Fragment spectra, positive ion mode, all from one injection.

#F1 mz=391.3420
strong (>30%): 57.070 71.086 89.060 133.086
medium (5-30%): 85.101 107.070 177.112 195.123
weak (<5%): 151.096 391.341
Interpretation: Composition C22H47O5+; not identified further. Observed at 388 s.
Peaks: 391.341 C22H47O5+ precursor | 195.123 C8H19O5+ loss of C14H28 | 151.096 C6H15O4+ | 107.070 C4H11O3+ | 85.101 C6H13+ | 71.086 C5H11+ | 57.070 C4H9+

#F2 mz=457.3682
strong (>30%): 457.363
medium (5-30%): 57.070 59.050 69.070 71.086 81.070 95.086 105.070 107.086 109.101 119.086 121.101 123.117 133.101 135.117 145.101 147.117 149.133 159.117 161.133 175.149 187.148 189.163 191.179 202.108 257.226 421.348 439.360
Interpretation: Tentative: Oleanolic acid (C30H48O3, [M+H]+), CC1(C)CCC2(C(=O)O)CCC3(C)C(=CCC4C5(C)CCC(O)C(C)(C)C5CCC43C)C2C1, or a close isomer. The isomer Alpha-Boswellic acid (CC1(C)CCC2(C)CCC3(C)C(=CCC4C5(C)CCC(O)C(C)(C(=O)O)C5CCC43C)C2C1) fits about as well. Belongs to Prenol lipids. Observed at 390 s.
Peaks: 191.179 C14H23+ | 189.163 C14H21+ | 187.148 C14H19+ | 175.149 C13H19+ | 161.133 C12H17+ | 159.117 C12H15+ | 149.133 C11H17+ | 147.117 C11H15+ | 145.101 C11H13+ | 135.117 C10H15+ | 133.101 C10H13+ | 123.117 C9H15+ | 121.101 C9H13+ | 119.086 C9H11+ | 109.101 C8H13+ | 107.086 C8H11+ | 105.070 C8H9+ | 95.086 C7H11+ | 81.070 C6H9+ | 71.086 C5H11+ | 69.070 C5H9+ | 57.070 C4H9+

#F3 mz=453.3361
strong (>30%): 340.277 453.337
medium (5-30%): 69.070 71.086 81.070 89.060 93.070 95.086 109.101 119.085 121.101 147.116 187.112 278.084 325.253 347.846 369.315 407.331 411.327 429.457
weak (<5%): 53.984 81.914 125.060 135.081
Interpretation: Best ion formula, uncertain: C30H45O3+. Observed at 394 s.
Peaks: 453.337 C30H45O3+ precursor | 411.327 C28H43O2+ loss of C2H2O | 407.331 C29H43O+ loss of CH2O2 | 369.315 C26H41O+ loss of C4H4O2 | 340.277 C24H36O+• | 325.253 C23H33O+ loss of C7H12O2 | 187.112 C13H15O+ | 147.116 C11H15+ | 135.081 C9H11O+ | 125.060 C7H9O2+ | 121.101 C9H13+ | 119.085 C9H11+ | 109.101 C8H13+ | 95.086 C7H11+ | 93.070 C7H9+ | 81.070 C6H9+ | 71.086 C5H11+ | 69.070 C5H9+

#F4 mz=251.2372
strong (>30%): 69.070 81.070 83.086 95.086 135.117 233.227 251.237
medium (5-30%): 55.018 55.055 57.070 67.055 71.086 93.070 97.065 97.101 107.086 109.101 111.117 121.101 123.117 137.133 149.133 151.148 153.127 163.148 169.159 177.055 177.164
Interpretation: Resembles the [M+H-H2O]+ spectrum of FA 18:1 (m/z 265.2526); the precursor differs by -CH2. That gives C17H31O+. Observed at 396 s.
Peaks: 251.237 C17H31O+ precursor | 233.227 C17H29+ loss of H2O | 177.164 C13H21+ loss of C4H10O | 163.148 C12H19+ loss of C5H12O | 153.127 C10H17O+ loss of C7H14 | 151.148 C11H19+ loss of C6H12O | 149.133 C11H17+ loss of C6H14O | 137.133 C10H17+ loss of C7H14O | 135.117 C10H15+ loss of C7H16O | 123.117 C9H15+ loss of C8H16O | 121.101 C9H13+ loss of C8H18O | 111.117 C8H15+ loss of C9H16O | 109.101 C8H13+ loss of C9H18O | 107.086 C8H11+ loss of C9H20O | 97.101 C7H13+ loss of C10H18O | 97.065 C6H9O+ loss of C11H22 | 95.086 C7H11+ loss of C10H20O | 93.070 C7H9+ loss of C10H22O | 83.086 C6H11+ loss of C11H20O | 81.070 C6H9+ loss of C11H22O | 71.086 C5H11+ loss of C12H20O | 69.070 C5H9+ loss of C12H22O | 67.055 C5H7+ loss of C12H24O | 57.070 C4H9+ loss of C13H22O | 55.055 C4H7+ loss of C13H24O

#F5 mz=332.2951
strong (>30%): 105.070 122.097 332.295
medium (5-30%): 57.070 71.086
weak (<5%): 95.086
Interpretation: C22H38NO+; most likely C22H37NO as [M+H]+. No structure assigned. Class: Fatty Acyls. Observed at 397 s.
Peaks: 332.295 C22H38NO+ precursor | 122.097 C8H12N+ | 105.070 C8H9+ | 95.086 C7H11+ | 71.086 C5H11+ | 57.070 C4H9+
Structure candidates for C22H37NO [M+H]+, most likely first: phenylethylamide 331, CCCCCCCCCCCCCC(=O)NCCc1ccccc1 0.30 | not listed 0.70

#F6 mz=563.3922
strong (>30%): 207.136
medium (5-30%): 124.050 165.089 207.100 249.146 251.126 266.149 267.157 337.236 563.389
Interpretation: No confident match or formula. Observed at 400 s.

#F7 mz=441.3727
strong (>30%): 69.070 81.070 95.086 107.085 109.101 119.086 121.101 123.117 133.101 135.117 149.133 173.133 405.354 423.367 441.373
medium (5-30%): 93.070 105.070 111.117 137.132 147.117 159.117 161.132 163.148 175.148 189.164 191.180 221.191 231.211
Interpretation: C30H49O2+; most likely C30H48O2 as [M+H]+. No structure assigned. Class: Prenol lipids. Observed at 401 s.
Peaks: 441.373 C30H49O2+ precursor | 231.211 C17H27+ | 221.191 C15H25O+ | 191.180 C14H23+ | 189.164 C14H21+ | 175.148 C13H19+ | 173.133 C13H17+ | 163.148 C12H19+ | 161.132 C12H17+ | 159.117 C12H15+ | 149.133 C11H17+ | 147.117 C11H15+ | 137.132 C10H17+ | 135.117 C10H15+ | 133.101 C10H13+ | 123.117 C9H15+ | 121.101 C9H13+ | 119.086 C9H11+ | 111.117 C8H15+ | 109.101 C8H13+ | 107.085 C8H11+ | 105.070 C8H9+ | 95.086 C7H11+ | 93.070 C7H9+ | 81.070 C6H9+ | 69.070 C5H9+
Structure candidates for C30H48O2 [M+H]+, most likely first: allobetulone, CC1(C)CCC23CCC4(C)C(CCC5C6(C)CCC(=O)C(C)(C)C6CCC54C)C2C1OC3 0.08 | Canophyllal, CC1C(=O)CCC2C1(C)CCC1C2(C)CCC2(C)C3CC(C)(C)CCC3(C=O)CCC12C 0.06 | not listed 0.86

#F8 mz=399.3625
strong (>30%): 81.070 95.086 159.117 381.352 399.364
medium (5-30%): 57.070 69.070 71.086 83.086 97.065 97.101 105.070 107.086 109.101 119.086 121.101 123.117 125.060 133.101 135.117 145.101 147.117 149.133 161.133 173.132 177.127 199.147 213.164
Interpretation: Composition C28H47O+; not identified further. Class: Steroids and steroid derivatives. Observed at 406 s.
Peaks: 399.364 C28H47O+ precursor | 381.352 C28H45+ loss of H2O | 213.164 C16H21+ loss of C12H26O | 199.147 C15H19+ | 177.127 C12H17O+ | 173.132 C13H17+ | 161.133 C12H17+ | 159.117 C12H15+ | 149.133 C11H17+ | 147.117 C11H15+ | 145.101 C11H13+ | 135.117 C10H15+ | 133.101 C10H13+ | 123.117 C9H15+ | 121.101 C9H13+ | 119.086 C9H11+ | 109.101 C8H13+ | 107.086 C8H11+ | 105.070 C8H9+ | 97.101 C7H13+ | 97.065 C6H9O+ | 95.086 C7H11+ | 83.086 C6H11+ | 81.070 C6H9+ | 71.086 C5H11+ | 69.070 C5H9+ | 57.070 C4H9+

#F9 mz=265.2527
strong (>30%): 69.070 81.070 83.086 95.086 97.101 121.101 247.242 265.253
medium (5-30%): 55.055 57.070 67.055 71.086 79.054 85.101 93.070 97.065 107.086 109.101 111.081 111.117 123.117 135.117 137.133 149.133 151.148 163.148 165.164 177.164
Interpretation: Composition C18H33O+; not identified further. Observed at 407 s.
Peaks: 265.253 C18H33O+ precursor | 247.242 C18H31+ loss of H2O | 177.164 C13H21+ loss of C5H12O | 165.164 C12H21+ loss of C6H12O | 163.148 C12H19+ loss of C6H14O | 151.148 C11H19+ loss of C7H14O | 149.133 C11H17+ loss of C7H16O | 137.133 C10H17+ loss of C8H16O | 135.117 C10H15+ loss of C8H18O | 123.117 C9H15+ loss of C9H18O | 121.101 C9H13+ loss of C9H20O | 111.117 C8H15+ loss of C10H18O | 111.081 C7H11O+ loss of C11H22 | 109.101 C8H13+ loss of C10H20O | 107.086 C8H11+ loss of C10H22O | 97.101 C7H13+ loss of C11H20O | 97.065 C6H9O+ loss of C12H24 | 95.086 C7H11+ loss of C11H22O | 93.070 C7H9+ loss of C11H24O | 85.101 C6H13+ loss of C12H20O | 83.086 C6H11+ loss of C12H22O | 81.070 C6H9+ loss of C12H24O | 79.054 C6H7+ loss of C12H26O | 71.086 C5H11+ loss of C13H22O | 69.070 C5H9+ loss of C13H24O | 67.055 C5H7+ loss of C13H26O | 57.070 C4H9+ | 55.055 C4H7+

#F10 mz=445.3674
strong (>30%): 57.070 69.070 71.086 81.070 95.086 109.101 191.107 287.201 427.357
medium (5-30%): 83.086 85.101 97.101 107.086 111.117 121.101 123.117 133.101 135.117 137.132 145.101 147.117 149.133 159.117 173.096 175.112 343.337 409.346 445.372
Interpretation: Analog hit: Ergosterol peroxide | CC(C)C(C)C=CC(C)C1CCC2C1(C)CCC1C23C=CC2(CC(O)CCC12C)OO3 | [M+H]+ | delta +16.0313 | +CH4. Ion C29H49O3+, neutral C29H48O3. The scaffold is a hypothesis. Observed at 408 s.
Peaks: 445.372 C29H49O3+ precursor | 427.357 C29H47O2+ loss of H2O | 409.346 C29H45O+ loss of 2 H2O | 191.107 C12H15O2+ | 175.112 C12H15O+ | 173.096 C12H13O+ | 159.117 C12H15+ | 149.133 C11H17+ | 147.117 C11H15+ | 145.101 C11H13+ | 137.132 C10H17+ | 135.117 C10H15+ | 133.101 C10H13+ | 123.117 C9H15+ | 121.101 C9H13+ | 111.117 C8H15+ | 109.101 C8H13+ | 107.086 C8H11+ | 97.101 C7H13+ | 95.086 C7H11+ | 85.101 C6H13+ | 83.086 C6H11+ | 81.070 C6H9+ | 71.086 C5H11+ | 69.070 C5H9+ | 57.070 C4H9+

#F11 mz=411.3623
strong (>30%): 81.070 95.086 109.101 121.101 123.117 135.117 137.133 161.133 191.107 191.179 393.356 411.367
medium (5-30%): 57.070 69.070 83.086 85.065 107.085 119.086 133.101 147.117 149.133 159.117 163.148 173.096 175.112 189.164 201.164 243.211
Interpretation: Not annotated. Observed at 409 s.

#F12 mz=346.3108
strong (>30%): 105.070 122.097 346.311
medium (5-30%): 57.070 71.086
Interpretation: C23H40NO+; most likely C23H39NO as [M+H]+. No structure assigned. Observed at 410 s.
Peaks: 346.311 C23H40NO+ precursor | 122.097 C8H12N+ | 105.070 C8H9+ | 71.086 C5H11+ | 57.070 C4H9+
Structure candidates for C23H39NO [M+H]+, most likely first: N-(2-phenylethyl)pentadecanamide, CCCCCCCCCCCCCCC(=O)NCCc1ccccc1 0.05 | not listed 0.95

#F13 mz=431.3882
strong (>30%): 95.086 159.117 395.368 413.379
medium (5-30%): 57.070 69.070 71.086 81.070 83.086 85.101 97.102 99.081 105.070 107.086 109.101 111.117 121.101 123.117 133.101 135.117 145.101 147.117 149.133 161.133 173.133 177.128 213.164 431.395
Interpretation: C29H51O2+; most likely C29H50O2 as [M+H]+. No structure assigned. Observed at 418 s.
Peaks: 413.379 C29H49O+ loss of H2O | 395.368 C29H47+ loss of 2 H2O | 213.164 C16H21+ | 177.128 C12H17O+ | 173.133 C13H17+ | 161.133 C12H17+ | 159.117 C12H15+ | 149.133 C11H17+ | 147.117 C11H15+ | 145.101 C11H13+ | 135.117 C10H15+ | 133.101 C10H13+ | 123.117 C9H15+ | 121.101 C9H13+ | 111.117 C8H15+ | 109.101 C8H13+ | 107.086 C8H11+ | 105.070 C8H9+ | 99.081 C6H11O+ | 97.102 C7H13+ | 95.086 C7H11+ | 85.101 C6H13+ | 83.086 C6H11+ | 81.070 C6H9+ | 71.086 C5H11+ | 69.070 C5H9+ | 57.070 C4H9+
Structure candidates for C29H50O2 [M+H]+, most likely first: Stigmast-4-ene-3,6-diol, CCC(CCC(C)C1CCC2C3CC(O)C4=CC(O)CCC4(C)C3CCC12C)C(C)C 0.19 | CCC(CCC(C)C1CCC2C3CC4OC45CC(O)CCC5(C)C3CCC12C)C(C)C 0.04 | 24-Ethylcholest-14-ene-3,16-diol, CCC(CCC(C)C1C(O)C=C2C3CCC4CC(O)CCC4(C)C3CCC21C)C(C)C 0.04 | not listed 0.73

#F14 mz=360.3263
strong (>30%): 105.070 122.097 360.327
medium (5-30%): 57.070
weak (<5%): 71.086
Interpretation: C24H42NO+; most likely C24H41NO as [M+H]+. No structure assigned. Class: Fatty Acyls. Observed at 423 s.
Peaks: 360.327 C24H42NO+ precursor | 122.097 C8H12N+ | 105.070 C8H9+ | 71.086 C5H11+ | 57.070 C4H9+
Structure candidates for C24H41NO [M+H]+, most likely first: C16 0 N-Acyl 2-phenylethylamine, CCCCCCCCCCCCCCCC(=O)NCCc1ccccc1 0.30 | not listed 0.70

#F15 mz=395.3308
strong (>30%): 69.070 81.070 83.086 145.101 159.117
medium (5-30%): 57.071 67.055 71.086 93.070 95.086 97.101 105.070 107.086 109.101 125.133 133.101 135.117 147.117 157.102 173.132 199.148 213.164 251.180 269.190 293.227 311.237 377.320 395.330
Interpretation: Composition C28H43O+; not identified further. Class: Steroids and steroid derivatives. Observed at 424 s.
Peaks: 395.330 C28H43O+ precursor | 377.320 C28H41+ loss of H2O | 311.237 C22H31O+ loss of C6H12 | 293.227 C22H29+ loss of C6H14O | 269.190 C19H25O+ loss of C9H18 | 251.180 C19H23+ loss of C9H20O | 213.164 C16H21+ loss of C12H22O | 199.148 C15H19+ loss of C13H24O | 173.132 C13H17+ | 159.117 C12H15+ | 157.102 C12H13+ | 147.117 C11H15+ | 145.101 C11H13+ | 135.117 C10H15+ | 133.101 C10H13+ | 125.133 C9H17+ | 109.101 C8H13+ | 107.086 C8H11+ | 105.070 C8H9+ | 97.101 C7H13+ | 95.086 C7H11+ | 93.070 C7H9+ | 83.086 C6H11+ | 81.070 C6H9+ | 71.086 C5H11+ | 69.070 C5H9+ | 67.055 C5H7+ | 57.071 C4H9+

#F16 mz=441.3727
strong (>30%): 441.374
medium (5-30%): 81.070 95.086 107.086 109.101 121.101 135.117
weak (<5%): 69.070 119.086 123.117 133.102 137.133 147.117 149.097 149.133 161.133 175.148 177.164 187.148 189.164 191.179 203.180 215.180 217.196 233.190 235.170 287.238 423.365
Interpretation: Composition C30H49O2+; not identified further. Class: Prenol lipids. Observed at 427 s.
Peaks: 441.374 C30H49O2+ precursor | 287.238 C20H31O+ loss of C10H18O | 235.170 C15H23O2+ | 233.190 C16H25O+ | 217.196 C16H25+ | 215.180 C16H23+ | 203.180 C15H23+ | 191.179 C14H23+ | 189.164 C14H21+ | 187.148 C14H19+ | 177.164 C13H21+ | 175.148 C13H19+ | 161.133 C12H17+ | 149.133 C11H17+ | 149.097 C10H13O+ | 147.117 C11H15+ | 137.133 C10H17+ | 135.117 C10H15+ | 133.102 C10H13+ | 123.117 C9H15+ | 121.101 C9H13+ | 119.086 C9H11+ | 109.101 C8H13+ | 107.086 C8H11+ | 95.086 C7H11+ | 81.070 C6H9+ | 69.070 C5H9+

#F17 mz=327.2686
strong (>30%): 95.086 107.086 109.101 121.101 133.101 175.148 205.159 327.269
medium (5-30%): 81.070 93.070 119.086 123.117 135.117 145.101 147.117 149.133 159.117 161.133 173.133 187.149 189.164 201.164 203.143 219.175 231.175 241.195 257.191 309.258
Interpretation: Composition C23H35O+; not identified further. Observed at 437 s.
Peaks: 327.269 C23H35O+ precursor | 309.258 C23H33+ loss of H2O | 257.191 C18H25O+ loss of C5H10 | 241.195 C18H25+ loss of C5H10O | 231.175 C16H23O+ loss of C7H12 | 219.175 C15H23O+ loss of C8H12 | 205.159 C14H21O+ loss of C9H14 | 203.143 C14H19O+ loss of C9H16 | 201.164 C15H21+ loss of C8H14O | 189.164 C14H21+ loss of C9H14O | 187.149 C14H19+ loss of C9H16O | 175.148 C13H19+ loss of C10H16O | 173.133 C13H17+ loss of C10H18O | 161.133 C12H17+ loss of C11H18O | 159.117 C12H15+ loss of C11H20O | 149.133 C11H17+ loss of C12H18O | 147.117 C11H15+ loss of C12H20O | 145.101 C11H13+ loss of C12H22O | 135.117 C10H15+ loss of C13H20O | 133.101 C10H13+ loss of C13H22O | 123.117 C9H15+ | 121.101 C9H13+ | 119.086 C9H11+ | 109.101 C8H13+ | 107.086 C8H11+ | 95.086 C7H11+ | 93.070 C7H9+ | 81.070 C6H9+

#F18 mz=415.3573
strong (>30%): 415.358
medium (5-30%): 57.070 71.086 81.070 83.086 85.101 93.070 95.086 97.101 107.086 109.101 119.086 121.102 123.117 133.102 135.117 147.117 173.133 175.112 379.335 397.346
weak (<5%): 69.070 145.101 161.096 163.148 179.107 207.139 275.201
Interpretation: C28H47O2+; most likely C28H46O2 as [M+H]+. No structure assigned. Class: Steroids and steroid derivatives. Observed at 439 s.
Peaks: 415.358 C28H47O2+ precursor | 397.346 C28H45O+ loss of H2O | 379.335 C28H43+ loss of 2 H2O | 275.201 C18H27O2+ loss of C10H20 | 207.139 C13H19O2+ | 179.107 C11H15O2+ | 175.112 C12H15O+ | 173.133 C13H17+ | 163.148 C12H19+ | 161.096 C11H13O+ | 147.117 C11H15+ | 145.101 C11H13+ | 135.117 C10H15+ | 133.102 C10H13+ | 123.117 C9H15+ | 121.102 C9H13+ | 119.086 C9H11+ | 109.101 C8H13+ | 107.086 C8H11+ | 97.101 C7H13+ | 95.086 C7H11+ | 93.070 C7H9+ | 85.101 C6H13+ | 83.086 C6H11+ | 81.070 C6H9+ | 71.086 C5H11+ | 69.070 C5H9+ | 57.070 C4H9+
Structure candidates for C28H46O2 [M+H]+, most likely first: 7-Ketocampesterol, CC(C)C(C)CCC(C)C1CCC2C3C(=O)C=C4CC(O)CCC4(C)C3CCC12C 0.12 | CC(C)C(C)CCC(C)C1CCC2C3C(C=O)=C4CC(O)CCC4(C)C3CCC12C 0.10 | 5a-Campestan-3,6-dion, CC(C)C(C)CCC(C)C1CCC2C3CC(=O)C4CC(=O)CCC4(C)C3CCC12C 0.04 | CCC(CCCC1CCC2C3C(=O)C=C4CC(O)CCC4(C)C3CCC12C)C(C)C 0.04 | CC(CCCC(C)(C)C)C1CCC2C3C(=O)C=C4CC(O)CCC4(C)C3CCC12C 0.03 | not listed 0.67

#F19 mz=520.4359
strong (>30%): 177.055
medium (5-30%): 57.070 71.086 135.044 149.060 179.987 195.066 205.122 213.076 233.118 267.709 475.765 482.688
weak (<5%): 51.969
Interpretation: C32H58NO4+; most likely C32H54O4 as [M+NH4]+. No structure assigned. Observed at 481 s.
Peaks: 233.118 C14H17O3+ | 205.122 C13H17O2+ | 195.066 C10H11O4+ | 177.055 C10H9O3+ | 149.060 C9H9O2+ | 135.044 C8H7O2+ | 71.086 C5H11+ | 57.070 C4H9+

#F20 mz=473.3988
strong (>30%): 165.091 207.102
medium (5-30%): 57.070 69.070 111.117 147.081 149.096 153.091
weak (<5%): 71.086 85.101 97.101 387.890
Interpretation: Neutral formula C31H52O3 ([M+H]+); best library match alpha-TOCHOPHERYL ACETATE, SMILES CC(=O)Oc1c(C)c(C)c2c(c1C)CCC(C)(CCCC(C)CCCC(C)CCCC(C)C)O2. Chain, branch and double-bond positions are not determined. Observed at 490 s.
Peaks: 207.102 C12H15O3+ | 165.091 C10H13O2+ | 153.091 C9H13O2+ | 149.096 C10H13O+ | 147.081 C10H11O+ | 111.117 C8H15+ | 97.101 C7H13+ | 85.101 C6H13+ | 71.086 C5H11+ | 69.070 C5H9+ | 57.070 C4H9+

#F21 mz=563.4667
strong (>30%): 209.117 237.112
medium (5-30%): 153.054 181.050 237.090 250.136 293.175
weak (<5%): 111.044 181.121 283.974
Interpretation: C35H63O5+; most likely C35H62O5 as [M+H]+. No structure assigned. Observed at 491 s.
Peaks: 293.175 C17H25O4+ | 237.112 C13H17O4+ | 209.117 C12H17O3+ | 181.050 C9H9O4+ | 153.054 C8H9O3+ | 111.044 C6H7O2+

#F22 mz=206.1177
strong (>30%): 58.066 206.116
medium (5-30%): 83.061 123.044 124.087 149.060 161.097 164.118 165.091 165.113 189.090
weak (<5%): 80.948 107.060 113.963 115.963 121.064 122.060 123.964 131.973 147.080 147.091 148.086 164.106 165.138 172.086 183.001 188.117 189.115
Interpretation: Composition C12H16NO2+; not identified further. Observed at 613 s.
Peaks: 206.116 C12H16NO2+ precursor | 189.115 C12H15NO+• | 189.090 C12H13O2+ loss of NH3 | 165.091 C10H13O2+ loss of C2H3N | 161.097 C11H13O+ loss of CH3NO | 149.060 C9H9O2+ loss of C3H7N | 123.044 C7H7O2+ loss of C5H9N | 122.060 C7H8NO+ loss of C5H8O | 121.064 C8H9O+ loss of C4H7NO | 58.066 C3H8N+ loss of C9H8O2

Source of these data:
Organism: Homo sapiens
Acquired on: Q Exactive
Preparation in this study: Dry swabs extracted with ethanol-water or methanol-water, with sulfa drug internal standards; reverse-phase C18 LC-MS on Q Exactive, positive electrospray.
Time: day 31
Clinical group: Staphylococcus aureus device infection
Treatment: bacteriophage therapy with antibiotics
Method: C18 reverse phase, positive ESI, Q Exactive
Extract: ethanol-water (1:1)
Material: skin swab
Title: Bacteriophage
Repository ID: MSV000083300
